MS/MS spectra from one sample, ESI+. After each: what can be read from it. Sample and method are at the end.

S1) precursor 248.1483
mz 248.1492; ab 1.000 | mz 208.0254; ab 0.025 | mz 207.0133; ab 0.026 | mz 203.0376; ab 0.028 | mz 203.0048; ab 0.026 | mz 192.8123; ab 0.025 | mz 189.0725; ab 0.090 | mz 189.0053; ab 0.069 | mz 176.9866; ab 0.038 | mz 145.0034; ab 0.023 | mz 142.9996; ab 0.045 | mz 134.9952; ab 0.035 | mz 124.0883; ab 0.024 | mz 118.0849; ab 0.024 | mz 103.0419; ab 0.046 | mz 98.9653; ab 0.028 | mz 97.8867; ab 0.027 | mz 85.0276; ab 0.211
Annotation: Level 3: CAR 4:0;O | C11H21NO5 | [M+H]+. Observed at 0.6 min.
Annotated peaks: 248.1492: precursor | 118.0849: C5H12NO2+ | 103.0419: C7H5N+• | 85.0276: C4H5O2+

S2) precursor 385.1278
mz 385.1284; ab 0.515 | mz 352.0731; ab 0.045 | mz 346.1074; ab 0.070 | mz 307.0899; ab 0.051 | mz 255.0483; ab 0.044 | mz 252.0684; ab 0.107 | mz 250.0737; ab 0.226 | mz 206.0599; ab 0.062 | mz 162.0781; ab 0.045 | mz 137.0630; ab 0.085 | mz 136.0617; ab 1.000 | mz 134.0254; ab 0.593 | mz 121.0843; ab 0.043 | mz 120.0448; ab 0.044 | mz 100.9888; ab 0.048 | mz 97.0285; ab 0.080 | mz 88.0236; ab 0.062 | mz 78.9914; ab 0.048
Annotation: Tentative: S-adenosylhomocysteine (C14H20N6O5S, [M+H]+), Nc1ncnc2c1ncn2C1OC(CSCCC(N)C(=O)O)C(O)C1O, or a close isomer. Compound class: Nucleosides, nucleotides, and analogues > 5-deoxyribonucleosides. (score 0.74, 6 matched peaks). Observed at 0.8 min.
Annotated peaks: 385.1284: precursor | 136.0617: C5H6N5+ | 97.0285: C5H5O2+

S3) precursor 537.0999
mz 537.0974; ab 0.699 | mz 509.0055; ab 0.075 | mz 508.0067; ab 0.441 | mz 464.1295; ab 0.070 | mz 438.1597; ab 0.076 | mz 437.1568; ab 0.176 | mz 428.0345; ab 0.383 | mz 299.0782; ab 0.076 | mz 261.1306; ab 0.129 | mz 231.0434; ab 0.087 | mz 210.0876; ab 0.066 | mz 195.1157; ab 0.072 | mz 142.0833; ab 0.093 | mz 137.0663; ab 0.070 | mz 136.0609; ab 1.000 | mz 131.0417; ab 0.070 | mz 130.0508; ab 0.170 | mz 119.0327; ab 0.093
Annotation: Not annotated. Observed at 3.5 min.

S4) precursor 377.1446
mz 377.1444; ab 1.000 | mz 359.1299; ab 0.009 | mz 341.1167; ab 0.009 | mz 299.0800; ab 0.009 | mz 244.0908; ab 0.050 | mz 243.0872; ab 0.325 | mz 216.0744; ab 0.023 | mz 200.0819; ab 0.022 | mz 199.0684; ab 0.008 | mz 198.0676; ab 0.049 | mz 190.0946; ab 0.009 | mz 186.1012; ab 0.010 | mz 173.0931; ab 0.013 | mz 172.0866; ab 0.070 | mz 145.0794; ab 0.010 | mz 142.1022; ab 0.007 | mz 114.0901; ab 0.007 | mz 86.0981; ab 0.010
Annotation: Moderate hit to Riboflavin, OC(C(O)CO)C(O)Cn1c2nc(=O)[nH]c(=O)c-2nc2cc(C)c(C)cc21; C17H20N4O6 as [M+H]+. The formula is firmer than the structure. Belongs to Organoheterocyclic compounds > Pteridines and derivatives. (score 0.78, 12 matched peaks). Observed at 4.0 min.
Annotated peaks: 377.1444: precursor | 243.0872: C12H11N4O2+ | 200.0819: C11H10N3O+ | 198.0676: C13H10O2+• | 186.1012: C11H12N3+ | 172.0866: C10H10N3+

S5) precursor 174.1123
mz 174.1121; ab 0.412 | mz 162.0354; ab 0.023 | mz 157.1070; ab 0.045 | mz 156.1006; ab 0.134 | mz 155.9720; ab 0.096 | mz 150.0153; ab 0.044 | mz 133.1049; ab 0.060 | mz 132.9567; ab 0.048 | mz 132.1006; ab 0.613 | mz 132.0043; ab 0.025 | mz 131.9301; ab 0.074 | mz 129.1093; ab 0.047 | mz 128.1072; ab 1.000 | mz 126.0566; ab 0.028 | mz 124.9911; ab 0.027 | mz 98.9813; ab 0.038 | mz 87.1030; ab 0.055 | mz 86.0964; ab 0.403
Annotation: Putatively N-acetyl-l-leucine (C8H15NO3, [M+H]+): CC(=O)NC(CC(C)C)C(=O)O No standard was run, so an isomer is possible. (Organic acids and derivatives / Carboxylic acids and derivatives). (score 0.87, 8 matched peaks). Observed at 4.0 min.
Annotated peaks: 174.1121: precursor | 156.1006: C8H14NO2+ (loss of H2O) | 132.1006: C6H14NO2+ (loss of C2H2O) | 128.1072: C7H14NO+ (loss of CH2O2) | 86.0964: C5H12N+ (loss of C3H4O3)

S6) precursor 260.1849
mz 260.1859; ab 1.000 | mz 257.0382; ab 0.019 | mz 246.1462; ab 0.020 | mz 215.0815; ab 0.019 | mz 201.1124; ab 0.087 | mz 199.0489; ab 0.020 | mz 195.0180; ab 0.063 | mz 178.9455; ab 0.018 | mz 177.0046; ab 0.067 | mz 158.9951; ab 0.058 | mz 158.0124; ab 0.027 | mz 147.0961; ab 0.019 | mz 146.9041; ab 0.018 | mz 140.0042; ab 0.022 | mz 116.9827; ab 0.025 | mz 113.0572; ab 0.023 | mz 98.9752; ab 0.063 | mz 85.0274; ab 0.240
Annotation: Composition C13H26NO4+; not identified further. Likely class: Fatty Acyls. Observed at 4.2 min.
Annotated peaks: 260.1859: precursor | 201.1124: C10H17O4+ (loss of C3H9N) | 85.0274: C4H5O2+

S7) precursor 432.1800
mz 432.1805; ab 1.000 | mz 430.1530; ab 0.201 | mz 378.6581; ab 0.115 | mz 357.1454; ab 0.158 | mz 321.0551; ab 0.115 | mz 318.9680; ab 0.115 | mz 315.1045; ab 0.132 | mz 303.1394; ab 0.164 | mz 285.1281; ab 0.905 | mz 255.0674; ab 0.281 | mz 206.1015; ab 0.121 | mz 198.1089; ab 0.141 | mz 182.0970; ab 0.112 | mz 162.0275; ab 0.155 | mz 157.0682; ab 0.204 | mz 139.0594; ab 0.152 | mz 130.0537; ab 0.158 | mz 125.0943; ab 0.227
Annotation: No confident match or formula. Observed at 4.4 min.

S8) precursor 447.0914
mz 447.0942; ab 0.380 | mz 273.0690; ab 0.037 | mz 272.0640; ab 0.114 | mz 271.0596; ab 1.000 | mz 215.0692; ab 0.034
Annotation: C21H19O11+; most likely C21H18O11 as [M+H]+. No structure assigned. Observed at 4.5 min.
Chance of each structure for C21H18O11 [M+H]+: O=C(O)C1OC(Oc2cc(O)c3c(=O)c(-c4ccc(O)cc4)coc3c2)C(O)C(O)C1O (0.16) | none of these (0.84)
Annotated peaks: 447.0942: precursor | 271.0596: C15H11O5+

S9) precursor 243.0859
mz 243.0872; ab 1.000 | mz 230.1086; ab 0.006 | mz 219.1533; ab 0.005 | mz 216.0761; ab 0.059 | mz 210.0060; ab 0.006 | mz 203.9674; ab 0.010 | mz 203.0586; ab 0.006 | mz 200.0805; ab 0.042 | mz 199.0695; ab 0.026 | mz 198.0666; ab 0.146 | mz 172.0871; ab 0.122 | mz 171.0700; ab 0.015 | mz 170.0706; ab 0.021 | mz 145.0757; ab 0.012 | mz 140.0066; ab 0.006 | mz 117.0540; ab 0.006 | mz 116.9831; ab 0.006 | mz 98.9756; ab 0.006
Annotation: Level 3: C12H10N4O2 | [M+H]+ | lumichrome or isomer | n1c2cc(C)c(C)cc2nc2c(=O)[nH]c(=O)[nH]c12. Compound class: Pteridines and derivatives. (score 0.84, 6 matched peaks). Observed at 4.7 min.
Annotated peaks: 243.0872: precursor | 216.0761: C11H10N3O2+ (loss of HCN) | 200.0805: C11H10N3O+ (loss of HNCO) | 198.0666: C11H8N3O+ (loss of CH3NO) | 172.0871: C10H10N3+ (loss of C2HNO2) | 170.0706: C10H8N3+ (loss of C2H3NO2) | 145.0757: C9H9N2+ (loss of C3H2N2O2)

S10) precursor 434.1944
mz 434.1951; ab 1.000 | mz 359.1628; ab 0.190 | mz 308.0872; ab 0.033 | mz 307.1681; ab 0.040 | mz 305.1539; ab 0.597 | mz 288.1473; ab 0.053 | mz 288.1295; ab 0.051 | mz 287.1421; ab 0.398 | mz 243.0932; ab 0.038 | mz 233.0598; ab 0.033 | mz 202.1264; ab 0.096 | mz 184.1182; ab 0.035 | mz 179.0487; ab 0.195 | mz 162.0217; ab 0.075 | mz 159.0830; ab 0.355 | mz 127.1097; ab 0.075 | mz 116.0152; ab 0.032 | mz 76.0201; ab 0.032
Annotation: C18H32N3O7S+; most likely C18H31N3O7S as [M+H]+. No structure assigned. Likely class: Carboxylic acids and derivatives. Observed at 4.8 min.
Chance of each structure for C18H31N3O7S [M+H]+: CCCCCC(=O)CCSCC(NC(=O)CCC(N)C(=O)O)C(=O)NCC(=O)O (in silico) (0.19) | none of these (0.81)
Annotated peaks: 434.1951: precursor | 359.1628: C16H27N2O5S+ (loss of C2H5NO2) | 307.1681: C13H27N2O4S+ | 287.1421: C13H23N2O3S+ | 202.1264: C10H20NOS+ | 162.0217: C5H8NO3S+ | 159.0830: C8H15OS+ | 116.0152: C4H6NOS+

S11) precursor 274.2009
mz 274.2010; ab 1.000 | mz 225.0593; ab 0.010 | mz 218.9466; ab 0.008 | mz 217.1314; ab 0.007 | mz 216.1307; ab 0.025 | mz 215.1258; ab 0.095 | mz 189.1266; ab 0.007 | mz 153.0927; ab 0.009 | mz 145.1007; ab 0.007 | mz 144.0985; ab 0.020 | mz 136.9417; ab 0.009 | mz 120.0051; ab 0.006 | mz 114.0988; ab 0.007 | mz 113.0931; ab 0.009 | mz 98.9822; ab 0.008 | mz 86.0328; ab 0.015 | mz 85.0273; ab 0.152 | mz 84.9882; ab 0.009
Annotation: Composition C14H28NO4+; not identified further. Likely class: Fatty Acyls. Observed at 4.9 min.
Annotated peaks: 274.2010: precursor | 215.1258: C11H19O4+ (loss of C3H9N) | 189.1266: C13H17O+ (loss of CH11NO3) | 85.0273: C4H5O2+

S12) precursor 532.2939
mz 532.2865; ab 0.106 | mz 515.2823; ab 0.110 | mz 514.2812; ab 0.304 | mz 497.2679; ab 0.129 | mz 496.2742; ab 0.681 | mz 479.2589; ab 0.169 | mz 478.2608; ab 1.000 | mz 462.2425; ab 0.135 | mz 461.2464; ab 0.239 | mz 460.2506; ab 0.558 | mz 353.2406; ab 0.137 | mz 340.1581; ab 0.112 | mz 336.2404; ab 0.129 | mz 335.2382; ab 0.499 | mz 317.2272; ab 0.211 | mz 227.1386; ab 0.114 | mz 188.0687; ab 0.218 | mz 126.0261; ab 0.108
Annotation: C26H46NO8S+; most likely C26H45NO8S as [M+H]+. No structure assigned. Likely class: Steroids and steroid derivatives. Observed at 4.9 min.
Annotated peaks: 532.2865: precursor | 514.2812: C26H44NO7S+ (loss of H2O) | 496.2742: C26H42NO6S+ (loss of 2 H2O) | 478.2608: C26H40NO5S+ (loss of 3 H2O) | 462.2425: C26H38O5S+• | 460.2506: C26H38NO4S+ (loss of H8O4) | 340.1581: C17H26NO4S+ | 335.2382: C21H35OS+ | 188.0687: C11H10NO2+

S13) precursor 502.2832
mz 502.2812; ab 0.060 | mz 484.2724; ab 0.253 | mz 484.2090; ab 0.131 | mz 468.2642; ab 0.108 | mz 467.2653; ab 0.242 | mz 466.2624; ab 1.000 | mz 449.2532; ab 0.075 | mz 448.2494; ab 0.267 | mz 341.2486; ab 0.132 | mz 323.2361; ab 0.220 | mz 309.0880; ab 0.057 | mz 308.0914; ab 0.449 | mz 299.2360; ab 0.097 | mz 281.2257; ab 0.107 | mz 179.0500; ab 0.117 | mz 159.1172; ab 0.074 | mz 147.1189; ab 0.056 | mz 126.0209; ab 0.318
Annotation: C25H44NO7S+; most likely C25H43NO7S as [M+H]+. No structure assigned. Likely class: Steroids and steroid derivatives. Observed at 4.9 min.
Chance of each structure for C25H43NO7S [M+H]+: CC(CC(=O)NCCS(=O)(=O)O)C1CCC2C3C(O)C(O)C4CC(O)CCC4(C)C3CCC12C (in silico) (0.14) | CC(CC(=O)NCCS(=O)(=O)O)C1CCC2C3C(O)CC4CC(O)CCC4(C)C3CC(O)C12C (0.06) | none of these (0.80)
Annotated peaks: 502.2812: precursor | 484.2724: C25H42NO6S+ (loss of H2O) | 466.2624: C25H40NO5S+ (loss of 2 H2O) | 448.2494: C25H38NO4S+ (loss of 3 H2O) | 323.2361: C23H31O+ | 299.2360: C21H31O+ | 159.1172: C12H15+ | 147.1189: C8H19S+ | 126.0209: C2H8NO3S+

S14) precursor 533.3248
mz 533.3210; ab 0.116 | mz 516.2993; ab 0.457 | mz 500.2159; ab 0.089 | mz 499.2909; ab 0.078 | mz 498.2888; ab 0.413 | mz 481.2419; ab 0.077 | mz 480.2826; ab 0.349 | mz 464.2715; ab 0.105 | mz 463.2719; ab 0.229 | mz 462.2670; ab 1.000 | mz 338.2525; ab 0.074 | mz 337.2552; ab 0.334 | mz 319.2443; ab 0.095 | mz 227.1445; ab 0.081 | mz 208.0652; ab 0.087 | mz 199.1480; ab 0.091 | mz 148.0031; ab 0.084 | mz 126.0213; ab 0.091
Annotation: Formula C26H45NO7S, ion [M+NH4]+. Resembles Taurocholic acid (CC12C(O)CC3C(C(O)CC4CC(O)CCC43C)C1CCC2C(C)CCC(O)=NCCS(=O)(=O)O) but not peak for peak; possibly an isomer. Belongs to Steroids and steroid derivatives. Observed at 5.9 min.
Annotated peaks: 533.3210: precursor | 516.2993: C26H46NO7S+ (loss of NH3) | 498.2888: C26H44NO6S+ (loss of H2O + NH3) | 462.2670: C26H40NO4S+ (loss of H9NO3) | 338.2525: C16H36NO6+ | 319.2443: C21H35S+ | 227.1445: C13H23OS+ | 199.1480: C15H19+ | 126.0213: C2H8NO3S+

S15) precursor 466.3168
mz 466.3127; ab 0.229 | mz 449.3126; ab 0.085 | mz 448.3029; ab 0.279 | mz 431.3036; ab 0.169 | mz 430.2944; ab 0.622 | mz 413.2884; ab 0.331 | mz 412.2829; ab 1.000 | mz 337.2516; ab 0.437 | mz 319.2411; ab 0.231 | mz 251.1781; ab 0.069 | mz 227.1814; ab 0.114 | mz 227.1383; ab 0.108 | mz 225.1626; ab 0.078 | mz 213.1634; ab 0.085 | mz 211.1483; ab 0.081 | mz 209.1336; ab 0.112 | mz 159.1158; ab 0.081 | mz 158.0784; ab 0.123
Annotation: Putatively glycocholic acid (C26H43NO6, [M+H]+): CC(CCC(=O)NCC(=O)O)C1CCC2C3C(O)CC4CC(O)CCC4(C)C3CC(O)C12C. (Lipids and lipid-like molecules > Steroids and steroid derivatives). Observed at 6.3 min.
Annotated peaks: 466.3127: precursor | 448.3029: C26H42NO5+ (loss of H2O) | 431.3036: C26H41NO4+• | 430.2944: C26H40NO4+ (loss of 2 H2O) | 412.2829: C26H38NO3+ (loss of 3 H2O) | 337.2516: C24H33O+ | 319.2411: C24H31+ | 225.1626: C17H21+ | 213.1634: C16H21+ | 211.1483: C16H19+ | 159.1158: C12H15+

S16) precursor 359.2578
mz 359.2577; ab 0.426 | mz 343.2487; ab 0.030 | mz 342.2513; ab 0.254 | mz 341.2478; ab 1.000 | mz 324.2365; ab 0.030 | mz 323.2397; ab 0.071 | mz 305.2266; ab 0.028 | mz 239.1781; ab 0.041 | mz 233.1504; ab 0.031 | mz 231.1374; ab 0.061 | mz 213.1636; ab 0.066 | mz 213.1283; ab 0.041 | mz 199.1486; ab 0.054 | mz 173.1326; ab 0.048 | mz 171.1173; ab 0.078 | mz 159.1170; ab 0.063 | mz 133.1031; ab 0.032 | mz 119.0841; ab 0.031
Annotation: Composition C23H35O3+; not identified further. Likely class: Steroids and steroid derivatives. Observed at 6.4 min.
Annotated peaks: 359.2577: precursor | 341.2478: C23H33O2+ (loss of H2O) | 239.1781: C18H23+ | 231.1374: C15H19O2+ | 213.1636: C16H21+ | 199.1486: C15H19+ | 173.1326: C13H17+ | 171.1173: C13H15+ | 159.1170: C12H15+

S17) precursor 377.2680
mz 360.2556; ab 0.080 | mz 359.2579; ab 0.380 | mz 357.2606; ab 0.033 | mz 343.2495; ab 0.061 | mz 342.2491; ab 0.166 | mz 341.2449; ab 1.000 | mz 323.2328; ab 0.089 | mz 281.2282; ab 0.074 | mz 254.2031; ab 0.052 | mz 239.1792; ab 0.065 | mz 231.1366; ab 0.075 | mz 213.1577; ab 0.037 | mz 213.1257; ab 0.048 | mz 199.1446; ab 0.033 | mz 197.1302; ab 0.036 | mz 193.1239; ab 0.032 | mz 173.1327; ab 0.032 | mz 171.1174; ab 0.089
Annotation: Composition C23H37O4+; not identified further. This ion alone may not settle the call. Observed at 6.4 min.
Annotated peaks: 359.2579: C23H35O3+ (loss of H2O) | 341.2449: C23H33O2+ (loss of 2 H2O) | 231.1366: C15H19O2+ | 171.1174: C13H15+

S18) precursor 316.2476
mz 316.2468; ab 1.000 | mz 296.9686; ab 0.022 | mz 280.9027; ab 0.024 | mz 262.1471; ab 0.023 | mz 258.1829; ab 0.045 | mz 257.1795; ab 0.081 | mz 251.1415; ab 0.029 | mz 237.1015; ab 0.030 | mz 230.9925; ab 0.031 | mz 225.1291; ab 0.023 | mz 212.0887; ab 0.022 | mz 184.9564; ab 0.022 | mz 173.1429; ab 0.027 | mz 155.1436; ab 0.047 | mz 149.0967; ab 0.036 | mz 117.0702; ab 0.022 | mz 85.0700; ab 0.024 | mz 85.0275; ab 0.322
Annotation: Composition C17H34NO4+; not identified further. Likely class: Fatty Acyls. Observed at 6.4 min.
Annotated peaks: 316.2468: precursor | 155.1436: C10H19O+ | 149.0967: C10H13O+ | 117.0702: C9H9+ | 85.0275: C4H5O2+

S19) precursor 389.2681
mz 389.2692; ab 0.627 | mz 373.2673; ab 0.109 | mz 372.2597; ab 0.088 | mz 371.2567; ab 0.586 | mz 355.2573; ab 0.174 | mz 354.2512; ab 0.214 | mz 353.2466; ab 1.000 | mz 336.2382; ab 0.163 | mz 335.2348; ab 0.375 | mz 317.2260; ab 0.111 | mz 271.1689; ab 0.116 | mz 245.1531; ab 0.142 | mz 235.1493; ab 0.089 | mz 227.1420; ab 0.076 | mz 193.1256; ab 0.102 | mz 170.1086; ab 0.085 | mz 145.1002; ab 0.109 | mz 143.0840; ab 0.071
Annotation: Composition C24H37O4+; not identified further. Likely class: Steroids and steroid derivatives. Observed at 6.4 min.
Annotated peaks: 389.2692: precursor | 371.2567: C24H35O3+ (loss of H2O) | 353.2466: C24H33O2+ (loss of 2 H2O) | 335.2348: C24H31O+ (loss of 3 H2O) | 317.2260: C24H29+ (loss of H8O4) | 271.1689: C18H23O2+ | 245.1531: C16H21O2+ | 227.1420: C16H19O+ | 145.1002: C11H13+ | 143.0840: C11H11+

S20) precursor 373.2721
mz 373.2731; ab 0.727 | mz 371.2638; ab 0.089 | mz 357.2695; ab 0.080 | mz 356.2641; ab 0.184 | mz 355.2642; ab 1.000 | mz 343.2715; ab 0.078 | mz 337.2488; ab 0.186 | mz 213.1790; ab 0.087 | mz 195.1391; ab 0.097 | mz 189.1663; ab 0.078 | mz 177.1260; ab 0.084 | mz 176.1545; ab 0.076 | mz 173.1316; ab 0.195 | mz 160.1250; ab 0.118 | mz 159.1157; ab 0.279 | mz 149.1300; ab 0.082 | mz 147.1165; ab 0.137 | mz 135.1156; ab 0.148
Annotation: Composition C24H37O3+; not identified further. Likely class: Steroids and steroid derivatives. Observed at 6.5 min.
Annotated peaks: 373.2731: precursor | 355.2642: C24H35O2+ (loss of H2O) | 177.1260: C12H17O+ | 173.1316: C13H17+ | 160.1250: C12H16+• | 159.1157: C12H15+ | 147.1165: C11H15+ | 135.1156: C10H15+

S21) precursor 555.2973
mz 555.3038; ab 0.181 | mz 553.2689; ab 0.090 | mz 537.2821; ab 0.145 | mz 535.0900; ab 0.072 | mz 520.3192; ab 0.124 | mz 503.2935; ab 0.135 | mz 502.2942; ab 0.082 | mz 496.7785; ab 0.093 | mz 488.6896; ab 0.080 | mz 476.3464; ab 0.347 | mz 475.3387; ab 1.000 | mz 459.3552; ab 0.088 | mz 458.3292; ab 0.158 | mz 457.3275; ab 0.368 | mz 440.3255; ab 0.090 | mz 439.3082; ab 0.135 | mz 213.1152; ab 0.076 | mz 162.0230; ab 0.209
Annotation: Composition C27H48NaO8S+; not identified further. Likely class: Steroids and steroid derivatives. Observed at 6.7 min.
Annotated peaks: 537.2821: C27H46NaO7S+ (loss of H2O) | 475.3387: C27H48NaO5+ (loss of SO3) | 457.3275: C27H46NaO4+ (loss of H2O4S)

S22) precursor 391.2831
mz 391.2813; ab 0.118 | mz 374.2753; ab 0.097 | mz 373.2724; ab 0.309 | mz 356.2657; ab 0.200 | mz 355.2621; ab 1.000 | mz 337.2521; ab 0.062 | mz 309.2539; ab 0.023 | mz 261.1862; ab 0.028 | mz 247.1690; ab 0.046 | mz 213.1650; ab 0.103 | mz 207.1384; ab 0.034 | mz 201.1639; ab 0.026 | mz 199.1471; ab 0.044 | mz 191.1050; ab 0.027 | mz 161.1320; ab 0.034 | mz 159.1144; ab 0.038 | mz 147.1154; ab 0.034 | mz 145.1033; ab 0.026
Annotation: Composition C24H39O4+; not identified further. Likely class: Steroids and steroid derivatives. Observed at 6.8 min.
Annotated peaks: 391.2813: precursor | 373.2724: C24H37O3+ (loss of H2O) | 355.2621: C24H35O2+ (loss of 2 H2O) | 337.2521: C24H33O+ (loss of 3 H2O) | 247.1690: C16H23O2+ | 199.1471: C15H19+

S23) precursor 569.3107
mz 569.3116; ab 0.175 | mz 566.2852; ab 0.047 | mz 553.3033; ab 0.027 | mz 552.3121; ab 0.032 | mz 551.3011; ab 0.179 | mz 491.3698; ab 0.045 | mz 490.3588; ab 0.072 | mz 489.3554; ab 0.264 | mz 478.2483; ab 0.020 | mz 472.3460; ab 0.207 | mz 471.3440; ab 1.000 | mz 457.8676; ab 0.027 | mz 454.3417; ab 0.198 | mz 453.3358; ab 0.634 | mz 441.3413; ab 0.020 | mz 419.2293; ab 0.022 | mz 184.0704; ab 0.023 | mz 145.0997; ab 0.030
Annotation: C28H50NaO8S+; most likely C28H50O8S as [M+Na]+. No structure assigned. Likely class: Steroids and steroid derivatives. Observed at 7.0 min.
Annotated peaks: 569.3116: precursor | 551.3011: C28H48NaO7S+ (loss of H2O) | 489.3554: C28H50NaO5+ (loss of SO3) | 471.3440: C28H48NaO4+ (loss of H2O4S)

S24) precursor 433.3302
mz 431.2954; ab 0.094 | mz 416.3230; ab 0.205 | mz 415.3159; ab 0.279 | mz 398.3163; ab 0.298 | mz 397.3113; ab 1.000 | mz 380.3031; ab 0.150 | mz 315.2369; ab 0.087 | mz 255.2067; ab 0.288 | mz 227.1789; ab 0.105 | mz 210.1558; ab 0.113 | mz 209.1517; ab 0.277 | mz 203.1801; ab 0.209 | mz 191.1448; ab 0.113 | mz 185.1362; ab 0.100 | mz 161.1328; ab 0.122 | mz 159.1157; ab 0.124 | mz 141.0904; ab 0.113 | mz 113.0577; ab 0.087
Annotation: Composition C27H45O4+; not identified further. Likely class: Steroids and steroid derivatives. Observed at 7.0 min.
Annotated peaks: 397.3113: C27H41O2+ (loss of 2 H2O) | 227.1789: C17H23+ | 209.1517: C13H21O2+ | 203.1801: C15H23+ | 161.1328: C12H17+ | 159.1157: C12H15+ | 141.0904: C8H13O2+

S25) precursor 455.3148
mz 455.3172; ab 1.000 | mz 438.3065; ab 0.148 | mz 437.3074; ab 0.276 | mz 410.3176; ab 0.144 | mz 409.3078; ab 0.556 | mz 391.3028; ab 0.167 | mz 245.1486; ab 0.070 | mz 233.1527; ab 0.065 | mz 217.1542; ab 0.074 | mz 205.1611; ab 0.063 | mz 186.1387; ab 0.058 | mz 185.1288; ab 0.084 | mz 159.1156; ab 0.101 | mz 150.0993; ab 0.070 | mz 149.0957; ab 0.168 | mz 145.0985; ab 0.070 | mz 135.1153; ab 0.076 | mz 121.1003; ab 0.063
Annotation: Composition C29H43O4+; not identified further. Observed at 7.4 min.
Annotated peaks: 455.3172: precursor | 410.3176: C28H42O2+• | 409.3078: C28H41O2+ (loss of CH2O2) | 233.1527: C15H21O2+ | 186.1387: C14H18+• | 159.1156: C12H15+ | 149.0957: C10H13O+ | 135.1153: C10H15+ | 121.1003: C9H13+

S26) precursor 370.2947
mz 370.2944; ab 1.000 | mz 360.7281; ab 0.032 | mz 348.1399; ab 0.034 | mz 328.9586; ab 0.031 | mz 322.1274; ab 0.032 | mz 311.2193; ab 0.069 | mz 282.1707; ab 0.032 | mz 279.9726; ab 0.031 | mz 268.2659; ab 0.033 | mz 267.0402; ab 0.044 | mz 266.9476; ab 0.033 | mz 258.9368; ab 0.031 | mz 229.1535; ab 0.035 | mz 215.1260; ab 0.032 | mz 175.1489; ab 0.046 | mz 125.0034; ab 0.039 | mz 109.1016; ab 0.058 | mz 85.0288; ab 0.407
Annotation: Composition C21H40NO4+; not identified further. Observed at 7.5 min.
Annotated peaks: 370.2944: precursor | 311.2193: C18H31O4+ (loss of C3H9N) | 215.1260: C11H19O4+ | 109.1016: C8H13+ | 85.0288: C4H5O2+

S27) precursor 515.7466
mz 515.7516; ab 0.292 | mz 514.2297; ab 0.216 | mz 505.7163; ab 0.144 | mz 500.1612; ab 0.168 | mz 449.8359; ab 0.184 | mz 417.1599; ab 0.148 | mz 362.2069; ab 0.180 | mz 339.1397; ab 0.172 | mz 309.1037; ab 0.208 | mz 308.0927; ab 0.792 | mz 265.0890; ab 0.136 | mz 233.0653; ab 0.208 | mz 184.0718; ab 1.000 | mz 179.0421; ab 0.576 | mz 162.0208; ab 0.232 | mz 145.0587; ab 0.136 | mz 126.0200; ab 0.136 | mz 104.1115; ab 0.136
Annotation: Unassigned. Observed at 7.6 min.

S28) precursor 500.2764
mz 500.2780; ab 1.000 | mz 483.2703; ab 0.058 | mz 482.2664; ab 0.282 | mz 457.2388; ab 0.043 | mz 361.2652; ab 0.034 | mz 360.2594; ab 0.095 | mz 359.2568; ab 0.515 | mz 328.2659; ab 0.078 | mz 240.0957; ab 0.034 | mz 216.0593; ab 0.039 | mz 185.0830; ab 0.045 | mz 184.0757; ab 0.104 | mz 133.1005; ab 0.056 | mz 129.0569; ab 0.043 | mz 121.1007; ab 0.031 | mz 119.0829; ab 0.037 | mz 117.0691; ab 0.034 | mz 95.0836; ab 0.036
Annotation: Composition C25H43NO7P+; not identified further. Likely class: Glycerophospholipids. Observed at 7.8 min.
Annotated peaks: 500.2780: precursor | 482.2664: C25H41NO6P+ (loss of H2O) | 359.2568: C23H35O3+ | 184.0757: C12H10NO+ | 133.1005: C10H13+ | 121.1007: C9H13+ | 117.0691: C9H9+

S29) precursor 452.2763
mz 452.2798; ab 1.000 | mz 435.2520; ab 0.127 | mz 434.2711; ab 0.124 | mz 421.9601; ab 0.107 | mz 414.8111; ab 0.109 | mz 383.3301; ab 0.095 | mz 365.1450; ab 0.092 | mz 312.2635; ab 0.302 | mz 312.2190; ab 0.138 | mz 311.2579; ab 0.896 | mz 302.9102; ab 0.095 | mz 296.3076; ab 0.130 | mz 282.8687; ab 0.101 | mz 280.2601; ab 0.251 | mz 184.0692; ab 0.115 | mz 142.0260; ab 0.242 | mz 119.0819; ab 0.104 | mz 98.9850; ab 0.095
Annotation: Level 4: C21H43NO7P+. Observed at 7.9 min.
Annotated peaks: 452.2798: precursor | 435.2520: C21H40O7P+ (loss of NH3) | 311.2579: C19H35O3+ | 142.0260: C2H9NO4P+

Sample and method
Organism or sample type: Mus musculus
Instrument: maXis
Sample metadata: health: autism spectrum disorder model
Data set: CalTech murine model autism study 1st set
